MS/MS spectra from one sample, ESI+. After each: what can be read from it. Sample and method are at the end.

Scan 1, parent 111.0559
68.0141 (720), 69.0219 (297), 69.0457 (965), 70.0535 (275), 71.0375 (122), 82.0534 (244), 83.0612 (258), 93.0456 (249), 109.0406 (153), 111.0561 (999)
The ion is C5H7N2O+. Estimated probability 1.00. tR 17.0 min.
Annotated peaks: 68.0141 C3H2NO+ loss of C2H5N | 69.0457 C3H5N2+ loss of C2H2O | 83.0612 C4H7N2+ loss of CO | 93.0456 C5H5N2+ loss of H2O | 111.0561 C5H7N2O+ (precursor)

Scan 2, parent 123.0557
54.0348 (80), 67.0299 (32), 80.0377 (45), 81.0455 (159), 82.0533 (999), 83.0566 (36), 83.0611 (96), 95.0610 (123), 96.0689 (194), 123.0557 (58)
The ion is C6H7N2O+. Estimated probability 1.00. tR 17.1 min.
Annotated peaks: 54.0348 C3H4N+ loss of C3H3NO | 81.0455 C4H5N2+ loss of C2H2O | 95.0610 C5H7N2+ loss of CO | 123.0557 C6H7N2O+ (precursor)

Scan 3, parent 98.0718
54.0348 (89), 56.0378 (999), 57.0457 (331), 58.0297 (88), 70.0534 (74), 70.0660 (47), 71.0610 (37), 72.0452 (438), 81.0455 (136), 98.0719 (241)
The ion is C4H8N3+. Estimated probability 0.93. tR 17.1 min.
Annotated peaks: 54.0348 C3H4N+ loss of CH4N2 | 57.0457 C2H5N2+ loss of C2H3N | 81.0455 C4H5N2+ loss of NH3 | 98.0719 C4H8N3+ (precursor)

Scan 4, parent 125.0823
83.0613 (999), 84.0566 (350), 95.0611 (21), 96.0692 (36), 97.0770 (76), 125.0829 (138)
The ion is C5H9N4+. Estimated probability 1.00. tR 17.1 min.
Annotated peaks: 83.0613 C4H7N2+ loss of CH2N2 | 84.0566 C3H6N3+ loss of C2H3N | 125.0829 C5H9N4+ (precursor)

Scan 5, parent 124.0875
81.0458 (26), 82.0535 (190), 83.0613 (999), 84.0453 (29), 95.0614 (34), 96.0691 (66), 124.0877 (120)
The ion is C6H10N3+. Estimated probability 1.00. tR 17.1 min.
Annotated peaks: 83.0613 C4H7N2+ loss of C2H3N | 124.0877 C6H10N3+ (precursor)

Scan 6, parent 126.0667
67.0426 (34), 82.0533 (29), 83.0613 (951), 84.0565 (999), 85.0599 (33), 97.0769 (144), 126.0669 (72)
Ion C5H8N3O+, likely [M+H]+ of C5H7N3O; structure open. Estimated probability 0.97. tR 17.1 min.
Annotated peaks: 83.0613 C4H7N2+ loss of HNCO | 84.0565 C3H6N3+ loss of C2H2O | 126.0669 C5H8N3O+ (precursor)

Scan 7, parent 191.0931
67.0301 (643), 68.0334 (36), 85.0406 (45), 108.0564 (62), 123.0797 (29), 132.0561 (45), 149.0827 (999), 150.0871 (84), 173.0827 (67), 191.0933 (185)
Ion C9H11N4O+, likely [M+H]+ of C9H10N4O; structure open. Class: Organonitrogen compounds. Estimated probability 0.99. tR 17.1 min.
Ranked candidates for C9H10N4O [M+H]+: 0.13 CC(=O)Nc1nc(C)c(C#N)c(C)n1 (in silico) | 0.03 CC(=O)Nc1nc(C)nc(C)c1C#N (in silico) | 0.84 none of these
Annotated peaks: 67.0301 C3H3N2+ | 85.0406 C3H5N2O+ | 108.0564 C5H6N3+ loss of C4H5NO | 132.0561 C7H6N3+ loss of C2H5NO | 149.0827 C7H9N4+ loss of C2H2O | 173.0827 C9H9N4+ loss of H2O | 191.0933 C9H11N4O+ (precursor)

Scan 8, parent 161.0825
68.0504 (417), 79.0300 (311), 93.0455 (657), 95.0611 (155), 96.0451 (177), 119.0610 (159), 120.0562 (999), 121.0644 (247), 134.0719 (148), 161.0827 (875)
The ion is C8H9N4+. Estimated probability 1.00. tR 17.1 min.
Annotated peaks: 68.0504 C4H6N+ loss of C4H3N3 | 79.0300 C4H3N2+ loss of C4H6N2 | 93.0455 C5H5N2+ loss of C3H4N2 | 95.0611 C5H7N2+ loss of C3H2N2 | 119.0610 C7H7N2+ loss of CH2N2 | 120.0562 C6H6N3+ loss of C2H3N | 121.0644 C6H7N3+• | 134.0719 C7H8N3+ loss of HCN | 161.0827 C8H9N4+ (precursor)

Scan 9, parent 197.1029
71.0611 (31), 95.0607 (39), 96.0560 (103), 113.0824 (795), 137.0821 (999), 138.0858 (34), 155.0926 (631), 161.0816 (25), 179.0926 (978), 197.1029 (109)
Ion C8H13N4O2+, likely [M+H]+ of C8H12N4O2; structure open. Estimated probability 0.99. tR 17.1 min.
Annotated peaks: 96.0560 C4H6N3+ | 113.0824 C4H9N4+ loss of C4H4O2 | 137.0821 C6H9N4+ loss of C2H4O2 | 155.0926 C6H11N4O+ loss of C2H2O | 179.0926 C8H11N4O+ loss of H2O | 197.1029 C8H13N4O2+ (precursor)

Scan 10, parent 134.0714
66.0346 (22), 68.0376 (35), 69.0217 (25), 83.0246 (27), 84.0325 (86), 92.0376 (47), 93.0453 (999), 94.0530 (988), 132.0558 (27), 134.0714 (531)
The ion is C7H8N3+. Estimated probability 1.00. tR 17.2 min.
Annotated peaks: 93.0453 C5H5N2+ loss of C2H3N | 94.0530 C5H6N2+• | 134.0714 C7H8N3+ (precursor)

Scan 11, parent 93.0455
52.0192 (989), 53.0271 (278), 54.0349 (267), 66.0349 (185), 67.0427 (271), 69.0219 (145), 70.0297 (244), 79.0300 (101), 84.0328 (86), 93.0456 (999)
The ion is C5H5N2+. Estimated probability 0.98. tR 17.2 min.
Annotated peaks: 52.0192 C3H2N+ loss of C2H3N | 54.0349 C3H4N+ loss of C2HN | 66.0349 C4H4N+ loss of HCN | 79.0300 C4H3N2+ loss of CH2 | 93.0456 C5H5N2+ (precursor)

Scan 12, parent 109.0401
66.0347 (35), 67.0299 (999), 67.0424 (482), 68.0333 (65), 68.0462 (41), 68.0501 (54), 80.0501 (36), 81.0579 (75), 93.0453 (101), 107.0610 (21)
Ion C5H5N2O+; neutral C5H4N2O, RDBE 5; structure open. tR 17.2 min.
Annotated peaks: 67.0299 C3H3N2+ loss of C2H2O

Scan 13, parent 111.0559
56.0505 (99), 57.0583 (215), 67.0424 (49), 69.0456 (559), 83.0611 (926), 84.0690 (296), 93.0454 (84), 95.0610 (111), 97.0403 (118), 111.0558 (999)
The ion is C5H7N2O+. Estimated probability 1.00. tR 17.4 min.
Ranked candidates: 0.08 1-methylpyrimidin-1-ium-5-ol, C[n+]1cncc(O)c1 as [M]+ | 0.05 4-methyl-1H-pyrazin-4-ium-2-one, C[n+]1ccnc([O-])c1 as [M]+ | 0.87 none of these
Annotated peaks: 56.0505 C3H6N+ loss of C2HNO | 69.0456 C3H5N2+ loss of C2H2O | 83.0611 C4H7N2+ loss of CO | 93.0454 C5H5N2+ loss of H2O | 97.0403 C4H5N2O+ loss of CH2 | 111.0558 C5H7N2O+ (precursor)

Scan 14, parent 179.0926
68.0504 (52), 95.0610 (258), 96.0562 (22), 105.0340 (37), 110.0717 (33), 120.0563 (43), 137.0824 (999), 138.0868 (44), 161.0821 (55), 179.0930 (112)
The ion is C8H11N4O+. Estimated probability 1.00. tR 17.5 min.
Annotated peaks: 68.0504 C4H6N+ | 95.0610 C5H7N2+ loss of C3H4N2O | 120.0563 C6H6N3+ loss of C2H5NO | 137.0824 C6H9N4+ loss of C2H2O | 161.0821 C8H9N4+ loss of H2O | 179.0930 C8H11N4O+ (precursor)

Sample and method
Sample origin: Equus caballus
Material: blood plasma
Method: dd-MS2 acquisition
Data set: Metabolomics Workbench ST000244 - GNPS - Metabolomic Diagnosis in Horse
